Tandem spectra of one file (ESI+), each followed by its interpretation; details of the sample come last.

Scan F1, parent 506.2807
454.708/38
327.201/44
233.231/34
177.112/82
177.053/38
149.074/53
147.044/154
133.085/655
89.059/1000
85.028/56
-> Likely formula C20H40O13 ([M+NH4]+, ion C20H44NO13+). Class: Organooxygen compounds. It comes off at 3.3 min.
Assigned peaks: 85.028: C4H5O2+; 89.059: C4H9O2+; 133.085: C6H13O3+; 147.044: C9H7O2+; 177.112: C8H17O4+; 327.201: C14H31O8+ (loss of C6H13NO5)
Candidates for C20H40O13 [M+NH4]+, with the chance of each: OCCOCCOCCOCCOCCOCCOCCOC1OC(CO)C(O)C(O)C1O (in silico): 0.20; none of these: 0.80

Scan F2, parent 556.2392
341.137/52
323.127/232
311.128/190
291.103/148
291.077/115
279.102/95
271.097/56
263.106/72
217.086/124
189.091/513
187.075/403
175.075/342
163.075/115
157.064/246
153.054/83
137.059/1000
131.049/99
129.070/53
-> Level 2: C26H34O12 | [M+NH4]+ | COc1cc(C(O)C2COC(c3ccc(OC4OC(CO)C(O)C(O)C4O)c(OC)c3)C2CO)ccc1O A positional isomer or stereoisomer could give the same spectrum. It comes off at 3.4 min.
Assigned peaks: 129.070: C10H9+; 131.049: C9H7O+; 137.059: C8H9O2+; 153.054: C8H9O3+; 157.064: C11H9O+; 163.075: C10H11O2+; 175.075: C11H11O2+; 187.075: C12H11O2+; 189.091: C12H13O2+; 217.086: C13H13O3+; 263.106: C18H15O2+; 279.102: C18H15O3+; 291.103: C22H13N+•

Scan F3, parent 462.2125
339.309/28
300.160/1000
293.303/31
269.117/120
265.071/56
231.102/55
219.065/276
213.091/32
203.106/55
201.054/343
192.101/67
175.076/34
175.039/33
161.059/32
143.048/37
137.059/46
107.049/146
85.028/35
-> Likely formula C24H31NO8 ([M+H]+, ion C24H32NO8+). Class: Isoquinolines and derivatives. It comes off at 3.4 min.
Assigned peaks: 107.049: C7H7O+; 137.059: C8H9O2+; 192.101: C11H14NO2+; 201.054: C12H9O3+; 203.106: C13H15O2+; 219.065: C12H11O4+; 231.102: C14H15O3+; 269.117: C17H17O3+ (loss of C7H15NO5); 300.160: C18H22NO3+ (loss of C6H10O5)

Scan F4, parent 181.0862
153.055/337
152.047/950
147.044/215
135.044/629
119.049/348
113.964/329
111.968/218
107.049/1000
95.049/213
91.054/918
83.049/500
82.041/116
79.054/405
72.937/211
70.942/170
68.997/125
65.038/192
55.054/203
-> Likely formula C10H12O3 ([M+H]+, ion C10H13O3+). It comes off at 3.5 min.
Assigned peaks: 55.054: C4H7+ (loss of C6H6O3); 65.038: C5H5+ (loss of C5H8O3); 68.997: C3HO2+ (loss of C7H12O); 79.054: C6H7+ (loss of C4H6O3); 83.049: C5H7O+ (loss of C5H6O2); 91.054: C7H7+ (loss of C3H6O3); 95.049: C6H7O+ (loss of C4H6O2); 107.049: C7H7O+ (loss of C3H6O2); 119.049: C8H7O+ (loss of C2H6O2); 135.044: C8H7O2+ (loss of C2H6O); 147.044: C9H7O2+ (loss of CH6O); 152.047: C8H8O3+•; 153.055: C8H9O3+ (loss of C2H4)

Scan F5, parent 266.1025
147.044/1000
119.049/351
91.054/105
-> Ion formula C13H16NO5+; adduct and structure open. It comes off at 3.5 min.
Assigned peaks: 91.054: C7H7+ (loss of C6H9NO5); 119.049: C8H7O+ (loss of C5H9NO4); 147.044: C9H7O2+ (loss of C4H9NO3)

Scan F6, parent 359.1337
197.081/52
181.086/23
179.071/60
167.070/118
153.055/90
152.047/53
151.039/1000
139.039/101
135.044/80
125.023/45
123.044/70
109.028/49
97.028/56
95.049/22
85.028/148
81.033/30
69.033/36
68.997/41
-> Likely formula C16H22O9 ([M+H]+, ion C16H23O9+). It comes off at 3.5 min.
Assigned peaks: 68.997: C3HO2+; 85.028: C4H5O2+; 97.028: C5H5O2+; 109.028: C6H5O2+; 123.044: C7H7O2+; 125.023: C6H5O3+; 135.044: C8H7O2+; 139.039: C7H7O3+; 151.039: C8H7O3+; 153.055: C8H9O3+; 167.070: C9H11O3+ (loss of C7H12O6); 179.071: C10H11O3+ (loss of C6H12O6); 197.081: C10H13O4+ (loss of C6H10O5)
Candidates for C16H22O9 [M+H]+, with the chance of each: sweroside, C=CC1C(OC2OC(CO)C(O)C(O)C2O)OC=C2C(=O)OCCC21: 0.38; none of these: 0.62

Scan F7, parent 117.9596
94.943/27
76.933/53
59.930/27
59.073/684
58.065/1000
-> Unknown. It comes off at 3.6 min.

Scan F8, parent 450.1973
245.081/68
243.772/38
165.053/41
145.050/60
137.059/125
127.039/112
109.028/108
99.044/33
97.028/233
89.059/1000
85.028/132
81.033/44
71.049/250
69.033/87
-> Likely formula C19H28O11 ([M+NH4]+, ion C19H32NO11+). It comes off at 3.6 min.
Assigned peaks: 69.033: C4H5O+; 71.049: C4H7O+; 81.033: C5H5O+; 85.028: C4H5O2+; 89.059: C4H9O2+; 97.028: C5H5O2+; 109.028: C6H5O2+; 127.039: C6H7O3+; 137.059: C8H9O2+; 145.050: C6H9O4+; 165.053: C9H9O3+; 245.081: C14H13O4+

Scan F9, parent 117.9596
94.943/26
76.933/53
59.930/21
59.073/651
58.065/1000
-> Unknown. It comes off at 3.6 min.

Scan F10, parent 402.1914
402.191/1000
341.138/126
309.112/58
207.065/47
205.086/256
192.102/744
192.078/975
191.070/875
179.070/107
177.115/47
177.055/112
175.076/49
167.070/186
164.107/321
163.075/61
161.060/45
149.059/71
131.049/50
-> Likely formula C22H27NO6 ([M+H]+, ion C22H28NO6+). It comes off at 3.7 min.
Assigned peaks: 131.049: C9H7O+; 149.059: C9H9O2+; 161.060: C10H9O2+; 163.075: C10H11O2+; 164.107: C10H14NO+; 167.070: C9H11O3+; 175.076: C11H11O2+; 177.055: C10H9O3+; 179.070: C10H11O3+; 191.070: C11H11O3+; 192.078: C11H12O3+•; 192.102: C11H14NO2+; 205.086: C12H13O3+ (loss of C10H15NO3); 207.065: C11H11O4+ (loss of C11H17NO2); 309.112: C19H17O4+ (loss of C3H11NO2); 341.138: C20H21O5+ (loss of C2H7NO); 402.191: C22H28NO6+ (precursor)

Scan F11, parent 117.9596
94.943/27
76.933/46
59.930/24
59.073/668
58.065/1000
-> Unassigned. It comes off at 3.7 min.

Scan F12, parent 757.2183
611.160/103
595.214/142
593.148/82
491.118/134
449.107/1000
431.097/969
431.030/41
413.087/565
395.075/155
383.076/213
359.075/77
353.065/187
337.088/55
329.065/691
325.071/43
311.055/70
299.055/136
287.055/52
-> Ion formula C33H41O20+; adduct and structure open. Class: Flavonoids. It comes off at 3.7 min.
Assigned peaks: 299.055: C16H11O6+; 311.055: C17H11O6+; 325.071: C18H13O6+; 329.065: C17H13O7+; 353.065: C19H13O7+; 359.075: C18H15O8+; 383.076: C20H15O8+; 395.075: C21H15O8+; 413.087: C21H17O9+; 431.030: C12H15O17+; 431.097: C21H19O10+; 449.107: C21H21O11+; 491.118: C23H23O12+; 593.148: C27H29O15+ (loss of C6H12O5); 611.160: C27H31O16+ (loss of C6H10O4)

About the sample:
Source: Piper nigrum
Preparation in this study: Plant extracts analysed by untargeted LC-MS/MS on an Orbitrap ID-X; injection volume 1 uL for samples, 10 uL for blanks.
Method: Orbitrap ID-X, LC-MS/MS
Dataset: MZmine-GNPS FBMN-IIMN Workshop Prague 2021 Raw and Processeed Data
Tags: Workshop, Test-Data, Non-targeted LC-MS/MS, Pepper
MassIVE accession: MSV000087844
